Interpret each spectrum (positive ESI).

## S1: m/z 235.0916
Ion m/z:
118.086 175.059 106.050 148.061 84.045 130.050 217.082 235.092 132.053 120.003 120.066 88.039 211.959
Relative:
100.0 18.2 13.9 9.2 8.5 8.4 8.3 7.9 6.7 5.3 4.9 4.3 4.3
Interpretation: C8H15N2O6+; most likely C8H14N2O6 as [M+H]+. No structure assigned. (p = 0.92). Elutes at 0.6 min.
Structure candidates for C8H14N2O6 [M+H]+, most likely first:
  beta-aspartyl-threonine, CC(O)C(NC(=O)CC(N)C(=O)O)C(=O)O (0.27)
  aspartylthreonine, CC(O)C(NC(=O)C(N)CC(=O)O)C(=O)O (0.05)
  none of these (0.68)
Peak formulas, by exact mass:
  84.045 C4H6NO+
  88.039 C3H6NO2+
  106.050 C3H8NO3+
  118.086 C5H12NO2+
  120.066 C4H10NO3+
  130.050 C5H8NO3+
  148.061 C5H10NO4+
  217.082 C8H13N2O5+
  235.092 C8H15N2O6+ precursor

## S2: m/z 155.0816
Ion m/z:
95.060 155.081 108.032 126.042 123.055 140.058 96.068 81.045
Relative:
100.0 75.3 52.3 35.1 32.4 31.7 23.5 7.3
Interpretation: Composition C7H11N2O2+; not identified further. (p = 1.00). Elutes at 0.6 min.
Peak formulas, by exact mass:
  81.045 C4H5N2+
  95.060 C5H7N2+
  108.032 C5H4N2O+•
  123.055 C6H7N2O+
  126.042 C5H6N2O2+•
  140.058 C6H8N2O2+•
  155.081 C7H11N2O2+ precursor

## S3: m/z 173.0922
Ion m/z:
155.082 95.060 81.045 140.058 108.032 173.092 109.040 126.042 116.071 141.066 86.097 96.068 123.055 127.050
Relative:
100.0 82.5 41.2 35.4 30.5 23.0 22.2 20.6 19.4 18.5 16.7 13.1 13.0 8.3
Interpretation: C7H13N2O3+; most likely C7H12N2O3 as [M+H]+. No structure assigned. (p = 0.72). Elutes at 0.7 min.
Peak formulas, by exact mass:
  81.045 C4H5N2+
  86.097 C5H12N+
  95.060 C5H7N2+
  108.032 C5H4N2O+•
  109.040 C5H5N2O+
  116.071 C5H10NO2+
  123.055 C6H7N2O+
  126.042 C5H6N2O2+•
  127.050 C5H7N2O2+
  140.058 C6H8N2O2+•
  141.066 C6H9N2O2+
  155.082 C7H11N2O2+
  173.092 C7H13N2O3+ precursor

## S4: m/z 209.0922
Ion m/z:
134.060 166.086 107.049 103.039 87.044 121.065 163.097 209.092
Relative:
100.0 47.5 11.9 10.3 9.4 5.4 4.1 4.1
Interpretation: Composition C10H13N2O3+; not identified further. (p = 1.00). Elutes at 0.7 min.
Peak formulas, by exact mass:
  87.044 C4H7O2+
  103.039 C4H7O3+
  107.049 C7H7O+
  121.065 C8H9O+
  134.060 C8H8NO+
  166.086 C9H12NO2+
  209.092 C10H13N2O3+ precursor

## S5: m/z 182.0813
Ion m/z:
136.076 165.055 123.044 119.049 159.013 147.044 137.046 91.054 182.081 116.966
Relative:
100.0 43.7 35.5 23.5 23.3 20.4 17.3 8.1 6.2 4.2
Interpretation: [M+H]+ of Tyrosine (C9H11NO3); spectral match. NC(Cc1ccc(O)cc1)C(=O)O A positional isomer or stereoisomer could give the same spectrum. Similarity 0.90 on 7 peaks. Elutes at 0.8 min.
Peak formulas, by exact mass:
  91.054 C7H7+
  119.049 C8H7O+
  123.044 C7H7O2+
  136.076 C8H10NO+
  147.044 C9H7O2+
  165.055 C9H9O3+
  182.081 C9H12NO3+ precursor

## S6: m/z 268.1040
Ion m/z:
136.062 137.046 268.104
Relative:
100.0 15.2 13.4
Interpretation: C10H14N5O4+; most likely C10H13N5O4 as [M+H]+. No structure assigned. (p = 0.98). Elutes at 0.9 min.
Structure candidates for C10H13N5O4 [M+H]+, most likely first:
  Adenosine, Nc1ncnc2c1ncn2C1OC(CO)C(O)C1O (0.28)
  none of these (0.72)
Peak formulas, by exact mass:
  136.062 C5H6N5+
  137.046 C5H5N4O+
  268.104 C10H14N5O4+ precursor

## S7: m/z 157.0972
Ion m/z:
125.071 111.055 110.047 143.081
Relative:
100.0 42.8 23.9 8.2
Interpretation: C7H13N2O2+; most likely C7H12N2O2 as [M+H]+. No structure assigned. (p = 0.91). Elutes at 0.9 min.
Peak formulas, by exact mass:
  110.047 C5H6N2O+•
  111.055 C5H7N2O+
  125.071 C6H9N2O+
  143.081 C6H11N2O2+

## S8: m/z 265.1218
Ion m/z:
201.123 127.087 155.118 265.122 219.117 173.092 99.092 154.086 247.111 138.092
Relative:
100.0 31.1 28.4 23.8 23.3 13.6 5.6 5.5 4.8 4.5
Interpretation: C10H21N2O4S+; most likely C10H20N2O4S as [M+H]+. No structure assigned. (p = 0.95). Elutes at 1.0 min.
Structure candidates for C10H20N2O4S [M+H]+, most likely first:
  CC(C)C(NC(=O)C(N)CCS(C)=O)C(=O)O (in silico) (0.19)
  none of these (0.81)
Peak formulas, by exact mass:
  99.092 C5H11N2+
  127.087 C6H11N2O+
  138.092 C8H12NO+
  154.086 C8H12NO2+
  155.118 C8H15N2O+
  173.092 C7H13N2O3+
  201.123 C9H17N2O3+
  219.117 C9H19N2O2S+
  247.111 C10H19N2O3S+
  265.122 C10H21N2O4S+ precursor

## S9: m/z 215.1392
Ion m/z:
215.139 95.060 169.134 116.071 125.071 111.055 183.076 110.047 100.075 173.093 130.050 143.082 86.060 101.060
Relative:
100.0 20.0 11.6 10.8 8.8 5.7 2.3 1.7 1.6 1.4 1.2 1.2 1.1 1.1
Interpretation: C10H19N2O3+; most likely C10H18N2O3 as [M+H]+. No structure assigned. Class: Carboxylic acids and derivatives. (p = 0.96). Elutes at 1.0 min.
Structure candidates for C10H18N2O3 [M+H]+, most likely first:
  H-Pro-Val-OH, CC(C)C(NC(=O)C1CCCN1)C(=O)O (0.08)
  1-[2-(propan-2-ylamino)acetyl]pyrrolidine-2-carboxylic acid, CC(C)NCC(=O)N1CCCC1C(=O)O (0.04)
  none of these (0.88)
Peak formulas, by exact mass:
  86.060 C4H8NO+
  95.060 C5H7N2+
  100.075 C5H10NO+
  101.060 C5H9O2+
  111.055 C5H7N2O+
  116.071 C5H10NO2+
  125.071 C6H9N2O+
  130.050 C5H8NO3+
  143.082 C6H11N2O2+
  169.134 C9H17N2O+
  173.093 C7H13N2O3+
  215.139 C10H19N2O3+ precursor

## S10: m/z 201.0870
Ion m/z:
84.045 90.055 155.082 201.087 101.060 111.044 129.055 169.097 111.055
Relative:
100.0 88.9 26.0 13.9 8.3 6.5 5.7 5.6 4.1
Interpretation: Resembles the [M+H]+ spectrum of Pyroglutamylglycine (O=C(O)CNC(=O)C1CCC(=O)N1, m/z 187.0713); the precursor differs by +CH2. That gives C8H12N2O4 ([M+H]+). The scaffold is a hypothesis. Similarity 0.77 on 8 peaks. Elutes at 1.0 min.
Peak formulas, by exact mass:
  84.045 C4H6NO+
  90.055 C3H8NO2+
  155.082 C7H11N2O2+
  201.087 C8H13N2O4+ precursor

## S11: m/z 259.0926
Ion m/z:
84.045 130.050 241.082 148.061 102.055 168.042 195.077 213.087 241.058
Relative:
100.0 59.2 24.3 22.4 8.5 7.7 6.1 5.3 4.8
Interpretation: Composition C10H15N2O6+; not identified further. (p = 1.00). Elutes at 1.0 min.
Peak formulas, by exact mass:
  84.045 C4H6NO+
  102.055 C4H8NO2+
  130.050 C5H8NO3+
  148.061 C5H10NO4+
  195.077 C9H11N2O3+
  213.087 C9H13N2O4+
  241.082 C10H13N2O5+

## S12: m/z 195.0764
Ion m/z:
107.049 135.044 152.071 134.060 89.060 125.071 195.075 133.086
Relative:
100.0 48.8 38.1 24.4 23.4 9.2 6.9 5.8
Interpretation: C9H11N2O3+; most likely C9H10N2O3 as [M+H]+. No structure assigned. (p = 0.83). Elutes at 1.0 min.
Structure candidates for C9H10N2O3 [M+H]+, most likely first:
  NC(=O)NCC(=O)c1ccc(O)cc1 (in silico) (0.12)
  NC(=O)NC(=O)Cc1ccc(O)cc1 (in silico) (0.06)
  4-amino-5-(4-hydroxyphenyl)-1,2-oxazolidin-3-one, NC1C(=O)NOC1c1ccc(O)cc1 (0.04)
  none of these (0.78)
Peak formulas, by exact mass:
  107.049 C7H7O+
  125.071 C6H9N2O+
  134.060 C8H8NO+
  135.044 C8H7O2+
  152.071 C8H10NO2+
  195.075 C9H11N2O3+ precursor

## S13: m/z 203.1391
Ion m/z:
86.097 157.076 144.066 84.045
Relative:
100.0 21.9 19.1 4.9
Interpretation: C9H19N2O3+; most likely C9H18N2O3 as [M+H]+. No structure assigned. (p = 0.94). Elutes at 1.1 min.
Structure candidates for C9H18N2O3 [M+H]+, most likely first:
  Ala-Ile, CCC(C)C(NC(=O)C(C)N)C(=O)O (0.23)
  Ala-Leu, CC(C)CC(NC(=O)C(C)N)C(=O)O (0.04)
  none of these (0.73)
Peak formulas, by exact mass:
  84.045 C4H6NO+
  86.097 C5H12N+
  144.066 C6H10NO3+

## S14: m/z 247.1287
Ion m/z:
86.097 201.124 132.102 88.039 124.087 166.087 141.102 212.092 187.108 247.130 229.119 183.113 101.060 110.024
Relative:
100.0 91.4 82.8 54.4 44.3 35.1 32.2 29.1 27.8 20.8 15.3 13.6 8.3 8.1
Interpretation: C10H18N2O5, [M+H]+: aspartylleucine or an isomer (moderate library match). CC(C)CC(NC(=O)C(N)CC(=O)O)C(=O)O. Elutes at 2.0 min.
Peak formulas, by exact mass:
  86.097 C5H12N+
  88.039 C3H6NO2+
  110.024 C5H4NO2+
  132.102 C6H14NO2+
  141.102 C7H13N2O+
  166.087 C9H12NO2+
  183.113 C9H15N2O2+
  187.108 C8H15N2O3+
  201.124 C9H17N2O3+
  212.092 C10H14NO4+
  229.119 C10H17N2O4+
  247.130 C10H19N2O5+ precursor

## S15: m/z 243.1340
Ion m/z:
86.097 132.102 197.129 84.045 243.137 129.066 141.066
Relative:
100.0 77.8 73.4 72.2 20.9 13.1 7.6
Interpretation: Composition C11H19N2O4+; not identified further. (p = 1.00). Elutes at 2.0 min.
Peak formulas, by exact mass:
  84.045 C4H6NO+
  86.097 C5H12N+
  129.066 C5H9N2O2+
  132.102 C6H14NO2+
  141.066 C6H9N2O2+
  197.129 C10H17N2O2+
  243.137 C11H19N2O4+ precursor

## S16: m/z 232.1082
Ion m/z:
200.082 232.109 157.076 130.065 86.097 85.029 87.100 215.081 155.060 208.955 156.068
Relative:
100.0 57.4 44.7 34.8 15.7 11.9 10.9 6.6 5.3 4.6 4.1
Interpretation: Composition C12H14N3O2+; not identified further. (p = 0.99). Elutes at 2.1 min.
Peak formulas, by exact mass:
  85.029 C4H5O2+
  130.065 C9H8N+
  155.060 C10H7N2+
  157.076 C10H9N2+
  200.082 C11H10N3O+
  215.081 C12H11N2O2+
  232.109 C12H14N3O2+ precursor

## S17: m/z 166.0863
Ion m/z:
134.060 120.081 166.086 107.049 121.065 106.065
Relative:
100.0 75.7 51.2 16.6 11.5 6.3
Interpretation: Composition C9H12NO2+; not identified further. (p = 1.00). Elutes at 2.2 min.
Peak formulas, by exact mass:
  106.065 C7H8N+
  107.049 C7H7O+
  120.081 C8H10N+
  121.065 C8H9O+
  134.060 C8H8NO+
  166.086 C9H12NO2+ precursor

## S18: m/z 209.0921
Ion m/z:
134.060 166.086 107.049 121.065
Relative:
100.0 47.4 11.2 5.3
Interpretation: Composition C10H13N2O3+; not identified further. (p = 1.00). Elutes at 2.2 min.
Peak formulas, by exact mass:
  107.049 C7H7O+
  121.065 C8H9O+
  134.060 C8H8NO+
  166.086 C9H12NO2+

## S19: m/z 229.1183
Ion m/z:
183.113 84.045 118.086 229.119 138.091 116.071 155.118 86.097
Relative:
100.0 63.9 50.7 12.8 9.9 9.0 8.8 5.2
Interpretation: Level 3: C10H16N2O4 | [M+H]+ | Pyroglutamylvaline or isomer | CC(C)C(NC(=O)C1CCC(=O)N1)C(=O)O. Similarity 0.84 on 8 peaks. Elutes at 2.4 min.
Peak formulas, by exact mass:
  84.045 C4H6NO+
  86.097 C5H12N+
  116.071 C5H10NO2+
  118.086 C5H12NO2+
  138.091 C8H12NO+
  155.118 C8H15N2O+
  183.113 C9H15N2O2+
  229.119 C10H17N2O4+ precursor

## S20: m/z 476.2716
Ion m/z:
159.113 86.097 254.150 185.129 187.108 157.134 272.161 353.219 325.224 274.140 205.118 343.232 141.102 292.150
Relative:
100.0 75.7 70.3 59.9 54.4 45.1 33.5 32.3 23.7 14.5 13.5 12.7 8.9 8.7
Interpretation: C20H38N5O8+; most likely C20H37N5O8 as [M+H]+. No structure assigned. Class: Polypeptides. (p = 0.99). Elutes at 2.4 min.
Peak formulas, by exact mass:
  86.097 C5H12N+
  141.102 C7H13N2O+
  157.134 C8H17N2O+
  159.113 C7H15N2O2+
  185.129 C9H17N2O2+
  187.108 C8H15N2O3+
  205.118 C8H17N2O4+
  254.150 C12H20N3O3+
  272.161 C12H22N3O4+
  274.140 C11H20N3O5+
  292.150 C11H22N3O6+
  325.224 C16H29N4O3+
  353.219 C17H29N4O4+

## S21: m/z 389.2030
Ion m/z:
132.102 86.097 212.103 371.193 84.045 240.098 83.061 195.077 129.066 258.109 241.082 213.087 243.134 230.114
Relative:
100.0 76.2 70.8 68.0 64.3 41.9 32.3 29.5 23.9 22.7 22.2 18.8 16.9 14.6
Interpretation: C16H29N4O7+; most likely C16H28N4O7 as [M+H]+. No structure assigned. (p = 0.98). Elutes at 2.5 min.
Structure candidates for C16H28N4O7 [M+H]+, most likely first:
  Gln-Glu-Leu, CC(C)CC(NC(=O)C(CCC(=O)O)NC(=O)C(N)CCC(N)=O)C(=O)O (0.34)
  Gln-Glu-Ile, CCC(C)C(NC(=O)C(CCC(=O)O)NC(=O)C(N)CCC(N)=O)C(=O)O (0.09)
  Glu-Gln-Leu, CC(C)CC(NC(=O)C(CCC(N)=O)NC(=O)C(N)CCC(=O)O)C(=O)O (0.08)
  none of these (0.49)
Peak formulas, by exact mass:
  83.061 C4H7N2+
  84.045 C4H6NO+
  86.097 C5H12N+
  129.066 C5H9N2O2+
  132.102 C6H14NO2+
  195.077 C9H11N2O3+
  212.103 C9H14N3O3+
  213.087 C9H13N2O4+
  230.114 C9H16N3O4+
  240.098 C10H14N3O4+
  241.082 C10H13N2O5+
  243.134 C11H19N2O4+
  258.109 C10H16N3O5+
  371.193 C16H27N4O6+

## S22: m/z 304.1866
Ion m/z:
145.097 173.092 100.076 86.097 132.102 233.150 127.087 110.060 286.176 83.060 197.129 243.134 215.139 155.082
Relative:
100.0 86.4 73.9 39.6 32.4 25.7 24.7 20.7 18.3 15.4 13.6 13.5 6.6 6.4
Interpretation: C13H26N3O5+; most likely C13H25N3O5 as [M+H]+. No structure assigned. Class: Polypeptides. (p = 0.98). Elutes at 2.5 min.
Structure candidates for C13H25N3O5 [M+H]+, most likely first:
  Ala-Thr-Leu, CC(C)CC(NC(=O)C(NC(=O)C(C)N)C(C)O)C(=O)O (0.11)
  Thr-Ala-Leu, CC(C)CC(NC(=O)C(C)NC(=O)C(N)C(C)O)C(=O)O (0.06)
  Ala-Thr-Ile, CCC(C)C(NC(=O)C(NC(=O)C(C)N)C(C)O)C(=O)O (0.04)
  none of these (0.79)
Peak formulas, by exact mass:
  83.060 C4H7N2+
  86.097 C5H12N+
  100.076 C5H10NO+
  110.060 C6H8NO+
  127.087 C6H11N2O+
  132.102 C6H14NO2+
  145.097 C6H13N2O2+
  155.082 C7H11N2O2+
  173.092 C7H13N2O3+
  197.129 C10H17N2O2+
  215.139 C10H19N2O3+
  233.150 C10H21N2O4+
  243.134 C11H19N2O4+
  286.176 C13H24N3O4+

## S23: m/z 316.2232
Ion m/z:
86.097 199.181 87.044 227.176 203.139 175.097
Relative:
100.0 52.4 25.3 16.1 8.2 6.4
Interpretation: C15H30N3O4+; most likely C15H29N3O4 as [M+H]+. No structure assigned. (p = 0.99). Elutes at 2.8 min.
Structure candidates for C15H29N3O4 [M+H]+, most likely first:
  Ile-Ile-Ala, CCC(C)C(N)C(=O)NC(C(=O)NC(C)C(=O)O)C(C)CC (0.09)
  Leu-Leu-Ala, CC(C)CC(N)C(=O)NC(CC(C)C)C(=O)NC(C)C(=O)O (0.06)
  Ile-Leu-Ala, CCC(C)C(N)C(=O)NC(CC(C)C)C(=O)NC(C)C(=O)O (0.06)
  Leu-Ile-Ala, CCC(C)C(NC(=O)C(N)CC(C)C)C(=O)NC(C)C(=O)O (0.05)
  none of these (0.74)
Peak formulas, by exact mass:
  86.097 C5H12N+
  87.044 C4H7O2+
  175.097 C8H15O4+
  199.181 C11H23N2O+
  203.139 C9H19N2O3+
  227.176 C12H23N2O2+

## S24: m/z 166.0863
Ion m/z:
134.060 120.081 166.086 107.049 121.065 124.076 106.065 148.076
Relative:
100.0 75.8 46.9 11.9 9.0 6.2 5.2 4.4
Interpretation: Composition C9H12NO2+; not identified further. (p = 1.00). Elutes at 2.8 min.
Peak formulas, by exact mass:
  106.065 C7H8N+
  107.049 C7H7O+
  120.081 C8H10N+
  121.065 C8H9O+
  124.076 C7H10NO+
  134.060 C8H8NO+
  148.076 C9H10NO+
  166.086 C9H12NO2+ precursor

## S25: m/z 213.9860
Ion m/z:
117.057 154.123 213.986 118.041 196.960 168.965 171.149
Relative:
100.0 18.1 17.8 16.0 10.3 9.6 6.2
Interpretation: C8H9BrNO+; most likely C8H8BrNO as [M+H]+. No structure assigned. (p = 0.93). Elutes at 3.0 min.
Structure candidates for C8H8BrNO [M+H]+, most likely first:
  2-amino-1-(4-bromophenyl)ethanone, NCC(=O)c1ccc(Br)cc1 (0.08)
  2-amino-1-(3-bromophenyl)ethanone, NCC(=O)c1cccc(Br)c1 (0.03)
  none of these (0.89)
Peak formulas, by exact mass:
  117.057 C8H7N+•
  118.041 C8H6O+•
  168.965 C7H6Br+
  196.960 C8H6BrO+
  213.986 C8H9BrNO+ precursor

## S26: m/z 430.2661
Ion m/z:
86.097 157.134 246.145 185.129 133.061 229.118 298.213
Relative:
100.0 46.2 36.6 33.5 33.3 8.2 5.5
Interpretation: C19H36N5O6+; most likely C19H35N5O6 as [M+H]+. No structure assigned. (p = 0.99). Elutes at 3.1 min.
Peak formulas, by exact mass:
  86.097 C5H12N+
  133.061 C4H9N2O3+
  157.134 C8H17N2O+
  185.129 C9H17N2O2+
  229.118 C10H17N2O4+
  246.145 C10H20N3O4+
  298.213 C15H28N3O3+

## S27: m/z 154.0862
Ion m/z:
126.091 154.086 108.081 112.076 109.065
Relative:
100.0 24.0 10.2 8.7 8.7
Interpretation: Composition C8H12NO2+; not identified further. (p = 1.00). Elutes at 3.1 min.
Peak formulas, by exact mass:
  108.081 C7H10N+
  109.065 C7H9O+
  112.076 C6H10NO+
  126.091 C7H12NO+
  154.086 C8H12NO2+ precursor

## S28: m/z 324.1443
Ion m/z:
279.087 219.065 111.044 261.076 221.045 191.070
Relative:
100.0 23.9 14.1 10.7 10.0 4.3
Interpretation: Tentative composition C16H22NO6+. (p = 0.83). Elutes at 3.2 min.
Peak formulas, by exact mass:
  111.044 C6H7O2+
  191.070 C11H11O3+
  219.065 C12H11O4+
  221.045 C11H9O5+
  261.076 C14H13O5+
  279.087 C14H15O6+

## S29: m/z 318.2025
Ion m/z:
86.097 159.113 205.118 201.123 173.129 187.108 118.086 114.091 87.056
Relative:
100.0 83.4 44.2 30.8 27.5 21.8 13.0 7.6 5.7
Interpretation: C14H28N3O5+; most likely C14H27N3O5 as [M+H]+. No structure assigned. Class: Polypeptides. (p = 0.96). Elutes at 3.3 min.
Peak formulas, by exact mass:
  86.097 C5H12N+
  87.056 C3H7N2O+
  114.091 C6H12NO+
  118.086 C5H12NO2+
  159.113 C7H15N2O2+
  173.129 C8H17N2O2+
  187.108 C8H15N2O3+
  201.123 C9H17N2O3+
  205.118 C8H17N2O4+

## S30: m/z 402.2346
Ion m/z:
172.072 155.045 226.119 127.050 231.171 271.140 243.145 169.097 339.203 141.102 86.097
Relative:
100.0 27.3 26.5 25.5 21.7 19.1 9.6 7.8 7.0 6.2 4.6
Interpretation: C17H32N5O6+; most likely C17H31N5O6 as [M+H]+. No structure assigned. (p = 0.95). Elutes at 3.3 min.
Structure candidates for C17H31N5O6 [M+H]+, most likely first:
  CC(C)CC(NC(=O)C(NC(=O)C(CC(N)=O)NC(=O)CN)C(C)C)C(=O)O (in silico) (0.09)
  CCC(C)C(NC(=O)C(NC(=O)C(CC(N)=O)NC(=O)CN)C(C)C)C(=O)O (in silico) (0.03)
  none of these (0.88)
Peak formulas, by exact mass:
  86.097 C5H12N+
  127.050 C5H7N2O2+
  141.102 C7H13N2O+
  155.045 C6H7N2O3+
  169.097 C8H13N2O2+
  172.072 C6H10N3O3+
  226.119 C10H16N3O3+
  231.171 C11H23N2O3+
  243.145 C10H19N4O3+
  271.140 C11H19N4O4+
  339.203 C16H27N4O4+

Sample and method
Source given for the study: environmental samples
Mass spectrometer: Q Exactive
Study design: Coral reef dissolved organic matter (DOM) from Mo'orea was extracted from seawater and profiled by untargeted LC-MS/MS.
Material: seawater DOM (PPL extract)
Setting: coral reef, Mo'orea
Method: Q Exactive LC-MS/MS, PPL extract
Study: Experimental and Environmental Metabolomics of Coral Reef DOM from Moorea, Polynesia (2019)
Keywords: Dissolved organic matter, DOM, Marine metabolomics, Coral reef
